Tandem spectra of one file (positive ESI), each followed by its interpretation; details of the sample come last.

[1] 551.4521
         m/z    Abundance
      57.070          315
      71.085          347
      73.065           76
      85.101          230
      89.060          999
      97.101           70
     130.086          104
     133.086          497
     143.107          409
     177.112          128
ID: Ion formula C30H63O8+; adduct and structure open. Class: Organooxygen compounds. Estimated probability 0.97. It comes off at 526 s.

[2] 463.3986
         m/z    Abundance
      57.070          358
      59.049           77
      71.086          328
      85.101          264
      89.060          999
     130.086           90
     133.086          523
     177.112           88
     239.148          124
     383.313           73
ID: Ion C26H55O6+, likely [M+H]+ of C26H54O6; structure open. Class: Organooxygen compounds. Estimated probability 0.94. It comes off at 530 s.
Chance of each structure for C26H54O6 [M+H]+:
2-[2-[2-[2-(2-hexadecoxyethoxy)ethoxy]ethoxy]ethoxy]ethanol, CCCCCCCCCCCCCCCCOCCOCCOCCOCCOCCO, p=0.49
not listed, p=0.51

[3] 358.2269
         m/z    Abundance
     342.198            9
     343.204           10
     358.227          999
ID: Ion formula C24H28N3+; adduct and structure open. Estimated probability 0.91. It comes off at 540 s.
Chance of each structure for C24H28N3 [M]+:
CNc1ccc(C(=C2C=CC(=[N+](C)C)C=C2)c2ccc(N(C)C)cc2)cc1, p=0.18
not listed, p=0.82

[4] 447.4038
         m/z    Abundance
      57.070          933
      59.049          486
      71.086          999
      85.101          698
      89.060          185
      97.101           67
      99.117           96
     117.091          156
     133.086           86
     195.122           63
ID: Ion C26H55O5+, likely [M+H]+ of C26H54O5; structure open. Estimated probability 0.97. It comes off at 568 s.
Chance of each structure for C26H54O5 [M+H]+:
CCCCCCCCCCCCCCOCC(C)OCC(C)OCC(C)OCC(C)O (in silico), p=0.16
2-[2-[2-(2-octadecoxyethoxy)ethoxy]ethoxy]ethanol, CCCCCCCCCCCCCCCCCCOCCOCCOCCOCCO, p=0.05
not listed, p=0.79

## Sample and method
Source given for the study: built environment
Instrument: Q Exactive
This injection: material: linoleum surface swab; extract: 50% ethanol; setting: research building; surface location: floor_Lab; method: C18 positive ESI Q Exactive Plus
Study: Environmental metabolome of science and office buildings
